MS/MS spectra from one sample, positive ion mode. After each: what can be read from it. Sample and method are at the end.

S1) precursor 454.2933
(57.0707, 11) C4H9+,
(62.0609, 25) C2H8NO+,
(71.0862, 14) C5H11+,
(83.0862, 8) C6H11+,
(95.0860, 8) C7H11+,
(98.9849, 6) H4O4P+,
(109.1018, 7) C8H13+,
(123.1167, 7) C9H15+,
(155.0104, 25) C3H8O5P+,
(175.1469, 6),
(282.2792, 10) C18H36NO+,
(313.2736, 100) C19H37O3+,
(314.2772, 6),
(355.4356, 6)
ID: lysophosphatidylethanolamine; LPE 16:0; C21H44NO7P; [M+H]+. Branching and the place of the chain on the backbone are not determined. Retention 6.2 min.

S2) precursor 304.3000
(58.0659, 20) C3H8N+,
(91.0548, 59) C7H7+,
(92.0582, 2),
(212.2373, 28) C14H30N+,
(213.2411, 2),
(304.2998, 100) C21H38N+ (precursor)
ID: Benzododecinium, CCCCCCCCCCCC[N+](C)(C)Cc1ccccc1 or a close isomer (C21H38N, [M]+). Retention 6.2 min.
Ranked candidates for C21H38N [M]+: 97% Benzododecinium, CCCCCCCCCCCC[N+](C)(C)Cc1ccccc1; 3% something else

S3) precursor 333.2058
(81.0704, 8) C6H9+,
(91.0544, 10) C7H7+,
(91.9003, 9),
(121.1010, 16) C9H13+,
(149.0965, 15) C10H13O+,
(210.0208, 8),
(217.1595, 9) C15H21O+,
(237.9126, 8),
(269.1900, 15) C19H25O+,
(287.2004, 67) C19H27O2+,
(288.2035, 12),
(315.1938, 12),
(324.8404, 8),
(333.2059, 100) C20H29O4+ (precursor)
ID: Ion formula C20H29O4+; adduct and structure open. Retention 6.2 min.

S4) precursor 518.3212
(57.0709, 4) C4H9+,
(86.0971, 14) C5H12N+,
(92.0042, 5),
(98.9679, 5),
(104.1073, 100) C5H14NO+,
(146.9818, 22) C2H5NaO4P+,
(163.0345, 5),
(192.9540, 5),
(218.7588, 5),
(359.9398, 6),
(413.2631, 6),
(459.2475, 37) C21H41NaO7P+,
(518.3206, 7) C24H50NNaO7P+ (precursor)
ID: LPC 16:0, C24H50NO7P, [M+Na]+ (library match). Branching and the place of the chain on the backbone are not determined. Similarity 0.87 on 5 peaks. Retention 6.2 min.

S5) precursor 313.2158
(81.0707, 7) C6H9+,
(95.0862, 13) C7H11+,
(109.1016, 7) C8H13+,
(145.1013, 30) C11H13+,
(156.1753, 10),
(159.1171, 22) C12H15+,
(173.1327, 9) C13H17+,
(185.0959, 30) C13H13O+,
(197.1337, 9) C15H17+,
(211.1498, 9),
(253.1947, 100) C19H25+,
(254.1992, 11),
(267.1755, 8) C19H23O+,
(313.2164, 23) C21H29O2+ (precursor)
ID: Ion formula C21H29O2+; adduct and structure open. Retention 6.3 min.

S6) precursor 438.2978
(69.0706, 3),
(81.0705, 3) C6H9+,
(83.0862, 3) C6H11+,
(84.0813, 10) C5H10N+,
(95.0859, 4) C7H11+,
(97.1017, 3) C7H13+,
(155.0100, 6) C3H8O5P+,
(266.2840, 100) C18H36N+,
(267.2872, 9),
(284.2946, 50) C18H38NO+,
(285.2976, 4),
(364.2607, 5) C18H39NO4P+,
(420.2871, 18) C21H43NO5P+,
(438.2977, 19) C21H45NO6P+ (precursor)
ID: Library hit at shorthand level: LPE O-16:1 | C21H44NO6P | [M+H]+. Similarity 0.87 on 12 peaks. Retention 6.4 min.

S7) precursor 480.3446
(60.0815, 7) C3H10N+,
(86.0968, 37) C5H12N+,
(104.1073, 100) C5H14NO+,
(125.0000, 22) C2H6O4P+,
(147.8785, 6),
(181.0255, 14) C5H10O5P+,
(184.0734, 36) C5H15NO4P+,
(402.4944, 6),
(480.3460, 67) C24H51NO6P+ (precursor)
ID: Ion formula C24H51NO6P+; adduct and structure open. Retention 6.4 min.

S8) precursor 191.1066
(66.0583, 4),
(95.0862, 6) C7H11+,
(105.0700, 4) C8H9+,
(107.0855, 8) C8H11+,
(121.0650, 11) C8H9O+,
(121.1015, 7) C9H13+,
(135.0803, 6) C9H11O+,
(135.1163, 6) C10H15+,
(156.9135, 4),
(163.0756, 8) C10H11O2+,
(163.1121, 5) C11H15O+,
(173.0952, 5),
(176.0830, 6) C11H12O2+•,
(191.1066, 100) C12H15O2+ (precursor)
ID: Ion formula C12H15O2+; adduct and structure open. Retention 6.5 min.

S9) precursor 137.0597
(55.9352, 14),
(67.0550, 12) C5H7+,
(69.0341, 7) C4H5O+,
(79.0547, 10) C6H7+,
(81.0704, 50) C6H9+,
(88.9688, 7),
(91.0548, 10) C7H7+,
(93.0703, 7) C7H9+,
(95.0860, 25),
(109.0650, 35) C7H9O+,
(109.1018, 4),
(119.0859, 5),
(128.9509, 27),
(137.0597, 100) C8H9O2+ (precursor)
ID: Ion formula C8H9O2+; adduct and structure open. Retention 6.5 min.
Ranked candidates for C8H8O2 [M+H]+: 8% 2,5-Dimethyl-1,4-benzoquinone, CC1=CC(=O)C(C)=CC1=O; 5% Phenylacetic acid, O=C(O)Cc1ccccc1; 87% something else

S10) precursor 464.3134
(55.0548, 7) C4H7+,
(69.0708, 9) C5H9+,
(70.0657, 6) C4H8N+,
(81.0703, 9) C6H9+,
(84.0816, 8) C5H10N+,
(95.0858, 9) C7H11+,
(155.0102, 8) C3H8O5P+,
(239.1058, 6),
(292.2994, 100) C20H38N+,
(293.3033, 13),
(310.3099, 58) C20H40NO+,
(390.2767, 9) C20H41NO4P+,
(446.3047, 25) C23H45NO5P+,
(464.3148, 30) C23H47NO6P+ (precursor)
ID: Ion C23H47NO6P+, likely [M+H]+ of C23H46NO6P; structure open. Likely class: Glycerophospholipids. Retention 6.5 min.
Ranked candidates for C23H46NO6P [M+H]+: 13% CCCCCC=CCC=CCCCCCCCCNCCOP(=O)(O)OCC(O)CO (in silico); 87% something else

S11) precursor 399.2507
(55.0551, 31) C4H7+,
(57.0706, 92) C4H9+,
(59.0499, 8) C3H7O+,
(81.0705, 4),
(83.0861, 32) C6H11+,
(95.0858, 3),
(98.9846, 17) H4O4P+,
(101.0965, 54) C6H13O+,
(109.1017, 3),
(140.0376, 3),
(143.0106, 14) C2H8O5P+,
(199.0729, 100) C6H16O5P+,
(299.1617, 29) C12H28O6P+,
(399.2513, 8) C18H40O7P+ (precursor)
ID: Best structure, with high confidence: Tri(butoxyethyl)phosphate, CCCCOCCOP(=O)(OCCOCCCC)OCCOCCCC (C18H39O7P, [M+H]+). Retention 6.5 min.
Ranked candidates for C18H39O7P [M+H]+: 97% Tri(butoxyethyl)phosphate, CCCCOCCOP(=O)(OCCOCCCC)OCCOCCCC; 3% something else

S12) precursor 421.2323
(141.0886, 2) C6H14NaO2+,
(146.9817, 42) C2H5NaO4P+,
(164.9920, 1),
(203.0445, 6) C6H13NaO4P+,
(221.0546, 15) C6H15NaO5P+,
(321.1436, 33) C12H27NaO6P+,
(322.1460, 1),
(421.2323, 100) C18H39NaO7P+ (precursor)
ID: Ion C18H39NaO7P+, likely [M+Na]+ of C18H39O7P; structure open. Retention 6.6 min.
Ranked candidates for C18H39O7P [M+Na]+: 17% Tri(butoxyethyl)phosphate, CCCCOCCOP(=O)(OCCOCCCC)OCCOCCCC; 83% something else

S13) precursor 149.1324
(51.9407, 12),
(67.0550, 15) C5H7+,
(67.9355, 26),
(79.0549, 23) C6H7+,
(81.0705, 28) C6H9+,
(91.0547, 13) C7H7+,
(93.0703, 87) C7H9+,
(105.0702, 25) C8H9+,
(107.0860, 52) C8H11+,
(121.0287, 24),
(121.1012, 63) C9H13+,
(126.9722, 26),
(144.9823, 16),
(149.1324, 100) C11H17+ (precursor)
ID: Ion formula C11H17+; adduct and structure open. Retention 6.6 min.

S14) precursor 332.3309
(58.0659, 8) C3H8N+,
(91.0548, 2),
(119.0857, 100) C9H11+,
(120.0891, 4),
(212.2372, 19) C14H30N+,
(332.3310, 39) C23H42N+ (precursor)
ID: Ion formula C23H42N+; adduct and structure open. Retention 6.6 min.

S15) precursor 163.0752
(72.9378, 20),
(81.0704, 17) C6H9+,
(90.9483, 9),
(93.0704, 15) C7H9+,
(95.0862, 9),
(100.0248, 13),
(105.0338, 100) C7H5O+,
(107.0857, 26) C8H11+,
(113.9639, 65),
(118.0353, 9),
(121.1009, 17),
(131.9744, 40),
(135.1168, 8),
(163.0755, 32) C10H11O2+ (precursor)
ID: Ion formula C10H11O2+; adduct and structure open. Retention 6.6 min.
Ranked candidates: 30% Benzoylacetone, CC(=O)CC(=O)c1ccccc1 as [M+H]+; 6% Allyl benzoate, C=CCOC(=O)c1ccccc1 as [M+H]+; 5% 2-hydroxypropyl benzoate, CC(O)COC(=O)c1ccccc1 as [M+H-H2O]+; 3% 3-hydroxypropyl benzoate, O=C(OCCCO)c1ccccc1 as [M+H-H2O]+; 56% something else

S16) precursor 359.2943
(81.0704, 41) C6H9+,
(93.0704, 19) C7H9+,
(95.0859, 47) C7H11+,
(107.0857, 24) C8H11+,
(109.1015, 33) C8H13+,
(121.1013, 44) C9H13+,
(123.1169, 14) C9H15+,
(135.1168, 66) C10H15+,
(149.1323, 53) C11H17+,
(163.1478, 25) C12H19+,
(177.1275, 15) C12H17O+,
(177.1637, 16) C13H21+,
(195.1375, 24) C12H19O2+,
(359.2940, 100) C24H39O2+ (precursor)
ID: Lithocholic acid, C24H40O3, [M+H-H2O]+, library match (level 2). SMILES CC(CCC(=O)O)C1CCC2C3CCC4CC(O)CCC4(C)C3CCC12C. Retention 6.6 min.

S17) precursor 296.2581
(69.0705, 5) C5H9+,
(71.0861, 7) C5H11+,
(81.0706, 7) C6H9+,
(97.1011, 5) C7H13+,
(107.0857, 4) C8H11+,
(110.0605, 17) C6H8NO+,
(176.9384, 7),
(232.9272, 7),
(250.2521, 8),
(278.2475, 100) C18H32NO+,
(279.2533, 11),
(296.2571, 12) C18H34NO2+ (precursor)
ID: Ion C18H34NO2+, likely [M+H]+ of C18H33NO2; structure open. Retention 6.7 min.

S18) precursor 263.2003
(81.0705, 34) C6H9+,
(93.0705, 33) C7H9+,
(95.0859, 52) C7H11+,
(107.0861, 49) C8H11+,
(109.1012, 36) C8H13+,
(121.1013, 42) C9H13+,
(133.1011, 20) C10H13+,
(135.1167, 40) C10H15+,
(147.1166, 24) C11H15+,
(149.0963, 21) C10H13O+,
(149.1325, 88) C11H17+,
(227.1793, 19) C17H23+,
(245.1902, 18) C17H25O+,
(263.2006, 100) C17H27O2+ (precursor)
ID: Ion formula C17H27O2+; adduct and structure open. Retention 6.7 min.

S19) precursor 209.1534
(81.0704, 32) C6H9+,
(93.0702, 28) C7H9+,
(95.0859, 100) C7H11+,
(107.0859, 49) C8H11+,
(109.1014, 20) C8H13+,
(121.1011, 15) C9H13+,
(135.0804, 17) C9H11O+,
(147.1169, 14) C11H15+,
(149.1325, 93) C11H17+,
(153.0909, 11) C9H13O2+,
(163.1484, 12) C12H19+,
(173.1322, 26) C13H17+,
(191.1428, 42) C13H19O+,
(209.1527, 40) C13H21O2+ (precursor)
ID: Ion formula C13H21O2+; adduct and structure open. Retention 6.7 min.

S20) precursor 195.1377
(81.0704, 28) C6H9+,
(93.0703, 25) C7H9+,
(95.0859, 17) C7H11+,
(107.0859, 21) C8H11+,
(113.9639, 10),
(121.1009, 7) C9H13+,
(131.9743, 7),
(133.1014, 12) C10H13+,
(135.0441, 14),
(135.1168, 100) C10H15+,
(149.1324, 12) C11H17+,
(159.1167, 12) C12H15+,
(177.1273, 32) C12H17O+,
(195.1380, 18) C12H19O2+ (precursor)
ID: Ion formula C12H19O2+; adduct and structure open. Retention 6.7 min.

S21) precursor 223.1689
(67.0549, 26) C5H7+,
(81.0703, 51) C6H9+,
(93.0703, 34) C7H9+,
(95.0860, 92) C7H11+,
(107.0857, 52) C8H11+,
(109.1015, 100) C8H13+,
(121.1015, 28) C9H13+,
(145.1014, 21) C11H13+,
(149.0961, 31) C10H13O+,
(161.1326, 26) C12H17+,
(163.1483, 65) C12H19+,
(187.1485, 69) C14H19+,
(205.1585, 61) C14H21O+,
(223.1702, 46) C14H23O2+ (precursor)
ID: Ion formula C14H23O2+; adduct and structure open. Retention 6.7 min.

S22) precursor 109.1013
(55.0550, 8) C4H7+,
(67.0549, 100) C5H7+,
(67.9356, 7),
(68.0584, 4),
(69.0706, 3),
(72.9377, 3),
(77.9993, 3),
(79.0548, 6) C6H7+,
(81.0704, 31) C6H9+,
(86.0072, 4),
(87.0046, 58),
(96.0097, 13),
(107.0859, 3),
(109.1015, 84) C8H13+ (precursor)
ID: Ion formula C8H13+; adduct and structure open. Retention 6.7 min.

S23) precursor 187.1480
(81.0704, 4) C6H9+,
(91.0550, 3) C7H7+,
(91.9005, 3),
(93.0701, 5) C7H9+,
(95.0860, 2) C7H11+,
(105.0701, 7) C8H9+,
(107.0857, 5) C8H11+,
(117.0702, 4) C9H9+,
(119.0858, 4) C9H11+,
(131.0856, 26) C10H11+,
(133.1017, 3) C10H13+,
(145.1011, 37) C11H13+,
(159.1168, 12) C12H15+,
(187.1481, 100) C14H19+ (precursor)
ID: Ion formula C14H19+; adduct and structure open. Retention 6.7 min.

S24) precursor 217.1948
(81.0704, 17) C6H9+,
(93.0704, 7) C7H9+,
(95.0860, 32) C7H11+,
(105.0700, 12) C8H9+,
(107.0860, 20) C8H11+,
(109.1015, 26) C8H13+,
(119.0857, 9) C9H11+,
(121.1014, 42) C9H13+,
(123.1169, 8) C9H15+,
(133.1012, 9) C10H13+,
(135.1169, 34) C10H15+,
(147.1168, 19) C11H15+,
(161.1319, 27) C12H17+,
(217.1948, 100) C16H25+ (precursor)
ID: Ion formula C16H25+; adduct and structure open. Retention 6.7 min.

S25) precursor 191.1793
(67.0550, 22) C5H7+,
(81.0704, 67) C6H9+,
(93.0706, 39) C7H9+,
(95.0860, 100) C7H11+,
(107.0861, 41) C8H11+,
(109.1014, 63) C8H13+,
(121.1013, 66) C9H13+,
(135.0804, 24),
(135.1170, 96) C10H15+,
(147.1169, 30) C11H15+,
(149.1328, 29) C11H17+,
(163.1113, 25),
(173.1327, 43),
(191.1793, 85) C14H23+ (precursor)
ID: Ion formula C14H23+; adduct and structure open. Retention 6.8 min.

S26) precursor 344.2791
(57.0707, 7) C4H9+,
(69.0706, 13) C5H9+,
(76.0400, 100) C2H6NO2+,
(81.0704, 12) C6H9+,
(83.0862, 10) C6H11+,
(93.0703, 6) C7H9+,
(95.0861, 11) C7H11+,
(97.1018, 13) C7H13+,
(121.1016, 10) C9H13+,
(135.1169, 8) C10H15+,
(149.0964, 6) C10H13O+,
(149.1328, 9) C11H17+,
(325.2788, 8),
(326.2713, 20)
ID: Ion formula C19H38NO4+; adduct and structure open. Retention 6.8 min.

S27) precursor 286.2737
(57.0705, 6) C4H9+,
(58.0659, 14) C3H8N+,
(62.0608, 100) C2H8NO+,
(68.9248, 5),
(81.0703, 7) C6H9+,
(242.2200, 7),
(269.2479, 20) C17H33O2+,
(286.2748, 16) C17H36NO2+ (precursor)
ID: Lipid: NAE 15:0 (C17H35NO2, [M+H]+). Retention 6.8 min.

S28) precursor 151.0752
(67.0549, 7) C5H7+,
(69.0342, 1) C4H5O+,
(79.0549, 1) C6H7+,
(81.0704, 1) C6H9+,
(93.0704, 2) C7H9+,
(95.0860, 19) C7H11+,
(96.0890, 1),
(105.0702, 3) C8H9+,
(107.0857, 1),
(108.0572, 2),
(123.0806, 29) C8H11O+,
(124.0841, 1),
(128.0193, 1),
(151.0754, 100) C9H11O2+ (precursor)
ID: Ion formula C9H11O2+; adduct and structure open. Retention 6.8 min.

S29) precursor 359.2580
(81.0705, 8) C6H9+,
(95.0859, 6) C7H11+,
(109.1016, 5) C8H13+,
(123.1170, 5) C9H15+,
(151.0754, 62) C9H11O2+,
(161.0959, 5) C11H13O+,
(175.1118, 20) C12H15O+,
(177.0910, 29) C11H13O2+,
(189.1273, 10) C13H17O+,
(191.1066, 100) C12H15O2+,
(192.1103, 6),
(205.1223, 28) C13H17O2+,
(217.1219, 5) C14H17O2+,
(359.2578, 17) C23H35O3+ (precursor)
ID: Ion formula C23H35O3+; adduct and structure open. Retention 6.8 min.

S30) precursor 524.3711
(60.0815, 6) C3H10N+,
(79.9513, 3),
(86.0970, 18) C5H12N+,
(104.1074, 93) C5H14NO+,
(105.1104, 4),
(124.9999, 7) C2H6O4P+,
(158.0954, 3),
(184.0734, 100) C5H15NO4P+,
(265.3295, 3),
(317.1900, 3),
(524.3694, 9) C26H55NO7P+ (precursor)
ID: lysophosphatidylcholine; LPC 18:0; C26H54NO7P; [M+H]+. Retention 6.9 min.

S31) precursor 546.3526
(86.0970, 19) C5H12N+,
(89.0602, 10),
(104.1073, 100) C5H14NO+,
(146.9822, 12) C2H5NaO4P+,
(465.1947, 8),
(487.2810, 23) C23H45NaO7P+,
(546.3522, 8) C26H54NNaO7P+ (precursor)
ID: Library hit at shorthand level: LPC 18:0 | C26H54NO7P | [M+Na]+. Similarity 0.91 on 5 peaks. Retention 6.9 min.

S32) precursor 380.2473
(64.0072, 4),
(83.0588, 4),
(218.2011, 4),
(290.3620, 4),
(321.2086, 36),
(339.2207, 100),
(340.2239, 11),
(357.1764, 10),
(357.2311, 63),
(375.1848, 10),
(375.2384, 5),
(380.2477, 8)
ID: No annotation. Retention 6.9 min.

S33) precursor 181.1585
(55.0550, 39) C4H7+,
(69.0706, 41) C5H9+,
(81.0705, 42) C6H9+,
(83.0861, 61) C6H11+,
(93.0703, 22) C7H9+,
(95.0860, 33) C7H11+,
(97.0653, 25) C6H9O+,
(97.1017, 39) C7H13+,
(107.0858, 44) C8H11+,
(116.9723, 37),
(121.1012, 34) C9H13+,
(140.0683, 19),
(163.1482, 77) C12H19+,
(181.1586, 100) C12H21O+ (precursor)
ID: Ion formula C12H21O+; adduct and structure open. Retention 6.9 min.

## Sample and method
Organism: Rattus norvegicus
Instrument: Q Exactive
Study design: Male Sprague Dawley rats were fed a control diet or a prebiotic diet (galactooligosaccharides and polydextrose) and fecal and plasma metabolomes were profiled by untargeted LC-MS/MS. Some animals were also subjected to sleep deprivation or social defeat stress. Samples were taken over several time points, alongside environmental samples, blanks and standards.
Material: feces
Time: time point 2
Extract: methanol-water methanol-water (1:1)
Latitude and longitude as deposited: 42.06 N, 87.67 W
Method: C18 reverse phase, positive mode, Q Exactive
Strain: Sprague Dawley
Treatment: control diet
Project: ONR Primary - Stool and Plasma
